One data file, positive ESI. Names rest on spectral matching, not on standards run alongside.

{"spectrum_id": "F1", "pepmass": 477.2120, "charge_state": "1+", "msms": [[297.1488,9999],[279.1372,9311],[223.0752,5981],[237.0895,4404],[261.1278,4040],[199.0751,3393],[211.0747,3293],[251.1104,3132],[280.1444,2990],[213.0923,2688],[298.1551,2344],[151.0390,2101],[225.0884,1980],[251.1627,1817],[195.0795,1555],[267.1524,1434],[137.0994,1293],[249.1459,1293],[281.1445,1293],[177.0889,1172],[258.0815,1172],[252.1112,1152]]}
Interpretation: Ion C25H33O9+, likely [M+H]+ of C25H32O9; structure open. Confidence 0.92. Elutes at 3.3 min.
Peak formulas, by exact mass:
  m/z 297.1488 C19H21O3+
  m/z 280.1444 C19H20O2+•
  m/z 279.1372 C19H19O2+
  m/z 261.1278 C19H17O+
  m/z 251.1627 C15H23O3+
  m/z 223.0752 C15H11O2+
  m/z 213.0923 C14H13O2+
  m/z 211.0747 C14H11O2+
  m/z 199.0751 C13H11O2+
  m/z 195.0795 C14H11O+
  m/z 151.0390 C8H7O3+

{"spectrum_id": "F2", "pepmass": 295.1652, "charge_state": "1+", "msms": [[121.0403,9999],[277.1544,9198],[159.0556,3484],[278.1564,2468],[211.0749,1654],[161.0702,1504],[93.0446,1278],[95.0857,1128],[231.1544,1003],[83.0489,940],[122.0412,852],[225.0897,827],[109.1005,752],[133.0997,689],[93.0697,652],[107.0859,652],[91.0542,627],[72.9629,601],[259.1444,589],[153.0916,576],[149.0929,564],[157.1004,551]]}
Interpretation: Ion C15H23N2O4+, likely [M+H]+ of C15H22N2O4; structure open. Confidence 0.80. Elutes at 3.4 min.
Peak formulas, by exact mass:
  m/z 277.1544 C15H21N2O3+ (H2O lost)
  m/z 259.1444 C15H19N2O2+ (2 H2O lost)
  m/z 161.0702 C9H9N2O+
  m/z 159.0556 C9H7N2O+
  m/z 157.1004 C12H13+
  m/z 153.0916 C9H13O2+
  m/z 149.0929 C5H13N2O3+
  m/z 121.0403 C6H5N2O+
  m/z 109.1005 C8H13+
  m/z 107.0859 C8H11+
  m/z 95.0857 C7H11+
  m/z 93.0697 C7H9+
  m/z 93.0446 C5H5N2+
  m/z 91.0542 C7H7+
  m/z 83.0489 C5H7O+

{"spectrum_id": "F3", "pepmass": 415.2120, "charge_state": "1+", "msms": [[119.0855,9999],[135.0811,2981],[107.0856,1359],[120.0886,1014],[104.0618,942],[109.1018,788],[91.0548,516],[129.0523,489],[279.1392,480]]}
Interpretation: Ion formula C24H31O6+; adduct and structure open. Confidence 0.98. Elutes at 5.2 min.
Peak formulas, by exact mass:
  m/z 279.1392 C19H19O2+
  m/z 135.0811 C9H11O+
  m/z 119.0855 C9H11+
  m/z 109.1018 C8H13+
  m/z 107.0856 C8H11+
  m/z 91.0548 C7H7+

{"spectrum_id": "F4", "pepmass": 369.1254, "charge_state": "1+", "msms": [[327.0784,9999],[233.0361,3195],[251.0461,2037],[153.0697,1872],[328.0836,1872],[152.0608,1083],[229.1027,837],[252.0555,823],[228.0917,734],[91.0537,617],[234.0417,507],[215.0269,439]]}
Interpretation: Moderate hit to 2-Isopropylphenyl diphenyl phosphate, CC(C)c1ccccc1OP(=O)(Oc1ccccc1)Oc1ccccc1; C21H21O4P as [M+H]+. The formula is firmer than the structure. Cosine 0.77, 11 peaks. Elutes at 6.5 min.
Peak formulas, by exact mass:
  m/z 327.0784 C18H16O4P+ (C3H6 lost)
  m/z 251.0461 C12H12O4P+
  m/z 233.0361 C12H10O3P+
  m/z 229.1027 C18H13+
  m/z 153.0697 C12H9+
  m/z 91.0537 C7H7+

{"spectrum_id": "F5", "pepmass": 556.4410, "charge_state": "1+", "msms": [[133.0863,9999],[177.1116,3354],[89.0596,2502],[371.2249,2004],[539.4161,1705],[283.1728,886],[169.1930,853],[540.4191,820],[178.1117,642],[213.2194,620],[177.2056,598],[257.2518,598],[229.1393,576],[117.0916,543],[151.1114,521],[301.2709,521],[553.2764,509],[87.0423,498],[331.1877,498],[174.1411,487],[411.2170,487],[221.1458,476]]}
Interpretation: Ion C28H62NO9+, likely [M+NH4]+ of C28H58O9; structure open. Likely class: Organooxygen compounds. Confidence 1.00. Elutes at 6.5 min.
Chance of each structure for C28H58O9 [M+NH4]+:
  Octaethylene glycol monododecyl ether, CCCCCCCCCCCCOCCOCCOCCOCCOCCOCCOCCOCCO: 0.47
  CCCCCCOCCOCCOCCOCCOCCOCCOCCOCCOCCCCCC: 0.04
  CCCCCCCOCCOCCOCCOCCOCCOCCOCCOCCOCCCCC: 0.03
  none of these: 0.46
Peak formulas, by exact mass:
  m/z 539.4161 C28H59O9+ (NH3 lost)
  m/z 177.1116 C8H17O4+
  m/z 151.1114 C10H15O+
  m/z 133.0863 C6H13O3+
  m/z 117.0916 C6H13O2+
  m/z 89.0596 C4H9O2+

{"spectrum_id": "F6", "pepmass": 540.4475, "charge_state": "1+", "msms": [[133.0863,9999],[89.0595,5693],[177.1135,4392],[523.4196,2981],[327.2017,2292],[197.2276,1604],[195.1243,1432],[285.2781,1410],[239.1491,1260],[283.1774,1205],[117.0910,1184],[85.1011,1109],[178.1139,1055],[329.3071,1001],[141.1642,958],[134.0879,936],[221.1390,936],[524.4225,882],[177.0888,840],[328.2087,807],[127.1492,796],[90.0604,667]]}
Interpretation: Ion C28H62NO8+, likely [M+NH4]+ of C28H58O8; structure open. Likely class: Organooxygen compounds. Confidence 0.94. Elutes at 7.2 min.
Chance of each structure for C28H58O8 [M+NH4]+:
  CCCCCCCCCCCCCCOCCOCCOCCOCCOCCOCCOCCO: 0.52
  none of these: 0.48
Peak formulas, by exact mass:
  m/z 523.4196 C28H59O8+ (NH3 lost)
  m/z 327.2017 C14H31O8+
  m/z 285.2781 C18H37O2+
  m/z 239.1491 C10H23O6+
  m/z 197.2276 C14H29+
  m/z 195.1243 C11H17NO2+•
  m/z 141.1642 C10H21+
  m/z 127.1492 C9H19+
  m/z 117.0910 C6H13O2+
  m/z 85.1011 C6H13+

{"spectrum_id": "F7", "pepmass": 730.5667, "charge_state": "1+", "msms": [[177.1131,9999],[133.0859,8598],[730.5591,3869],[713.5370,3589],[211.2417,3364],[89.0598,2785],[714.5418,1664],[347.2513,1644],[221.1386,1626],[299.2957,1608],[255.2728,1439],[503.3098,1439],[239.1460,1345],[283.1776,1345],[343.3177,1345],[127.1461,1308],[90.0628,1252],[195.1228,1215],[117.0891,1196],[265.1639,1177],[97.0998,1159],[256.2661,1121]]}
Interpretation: Ion C37H80NO12+, likely [M+NH4]+ of C37H76O12; structure open. Likely class: Organooxygen compounds. Confidence 0.93. Elutes at 7.4 min.
Chance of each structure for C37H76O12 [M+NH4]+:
  CCCCCCCCCCCCCCCOCCOCCOCCOCCOCCOCCOCCOCCOCCOCCOCCO: 0.44
  none of these: 0.56
Peak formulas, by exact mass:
  m/z 730.5591 precursor
  m/z 713.5370 C37H77O12+ (NH3 lost)
  m/z 299.2957 C19H39O2+
  m/z 283.1776 C15H25NO4+•
  m/z 265.1639 C12H25O6+
  m/z 221.1386 C10H21O5+
  m/z 211.2417 C15H31+
  m/z 195.1228 C8H19O5+
  m/z 177.1131 C8H17O4+
  m/z 133.0859 C6H13O3+
  m/z 89.0598 C4H9O2+

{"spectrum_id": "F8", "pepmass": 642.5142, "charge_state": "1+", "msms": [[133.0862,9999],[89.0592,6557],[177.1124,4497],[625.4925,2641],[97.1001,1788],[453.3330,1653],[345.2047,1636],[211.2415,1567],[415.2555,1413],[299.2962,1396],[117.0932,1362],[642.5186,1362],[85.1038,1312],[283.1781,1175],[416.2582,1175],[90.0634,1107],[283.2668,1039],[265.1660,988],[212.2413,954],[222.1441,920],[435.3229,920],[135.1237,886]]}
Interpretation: Ion C33H72NO10+, likely [M+NH4]+ of C33H68O10; structure open. Likely class: Organooxygen compounds. Confidence 0.97. Elutes at 7.5 min.
Chance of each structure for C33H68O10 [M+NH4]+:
  CCCCCCCCCCCCCCCOCCOCCOCCOCCOCCOCCOCCOCCOCCO: 0.44
  none of these: 0.56
Peak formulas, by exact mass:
  m/z 642.5186 precursor
  m/z 625.4925 C33H69O10+ (NH3 lost)
  m/z 415.2555 C18H39O10+
  m/z 299.2962 C19H39O2+
  m/z 283.1781 C15H25NO4+•
  m/z 265.1660 C12H25O6+
  m/z 211.2415 C15H31+
  m/z 177.1124 C8H17O4+
  m/z 133.0862 C6H13O3+
  m/z 89.0592 C4H9O2+

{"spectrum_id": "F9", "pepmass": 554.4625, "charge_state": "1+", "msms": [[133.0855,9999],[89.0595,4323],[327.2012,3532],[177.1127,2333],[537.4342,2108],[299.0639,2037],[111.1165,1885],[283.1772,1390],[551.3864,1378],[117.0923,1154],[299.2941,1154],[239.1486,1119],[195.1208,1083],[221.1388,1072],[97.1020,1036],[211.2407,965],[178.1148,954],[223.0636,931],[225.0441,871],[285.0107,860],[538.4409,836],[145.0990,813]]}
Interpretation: Ion C29H64NO8+, likely [M+NH4]+ of C29H60O8; structure open. Likely class: Organooxygen compounds. Confidence 0.90. Elutes at 7.5 min.
Chance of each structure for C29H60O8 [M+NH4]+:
  CCCCCCCCCCCCCCCOCCOCCOCCOCCOCCOCCOCCO: 0.54
  none of these: 0.46
Peak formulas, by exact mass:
  m/z 537.4342 C29H61O8+ (NH3 lost)
  m/z 327.2012 C14H31O8+
  m/z 299.2941 C19H39O2+
  m/z 239.1486 C10H23O6+
  m/z 111.1165 C8H15+
  m/z 97.1020 C7H13+

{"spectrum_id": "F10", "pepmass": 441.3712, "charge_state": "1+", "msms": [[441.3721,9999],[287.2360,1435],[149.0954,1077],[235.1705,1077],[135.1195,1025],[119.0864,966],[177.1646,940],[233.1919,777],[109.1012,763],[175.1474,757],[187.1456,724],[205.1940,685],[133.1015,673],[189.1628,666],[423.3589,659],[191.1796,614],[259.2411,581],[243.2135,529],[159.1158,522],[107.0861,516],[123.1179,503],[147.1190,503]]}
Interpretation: Ion formula C30H49O2+; adduct and structure open. Likely class: Prenol lipids. Confidence 0.99. Elutes at 8.0 min.
Peak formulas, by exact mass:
  m/z 441.3721 precursor
  m/z 287.2360 C20H31O+
  m/z 259.2411 C19H31+
  m/z 235.1705 C15H23O2+
  m/z 205.1940 C15H25+
  m/z 191.1796 C14H23+
  m/z 189.1628 C14H21+
  m/z 177.1646 C13H21+
  m/z 175.1474 C13H19+
  m/z 149.0954 C10H13O+
  m/z 133.1015 C10H13+
  m/z 123.1179 C9H15+
  m/z 119.0864 C9H11+
  m/z 109.1012 C8H13+
  m/z 107.0861 C8H11+

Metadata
Source: Homo sapiens
Acquired on: maXis
Sample: clinical group: transplant recipients, chronic illness; method: reverse phase C18, ESI positive, maXis Impact HD; material: hand skin swab; time: lab visit; side: Left; extract: methanol 100%; treatment: immunosuppressant therapy after organ transplant
Dataset: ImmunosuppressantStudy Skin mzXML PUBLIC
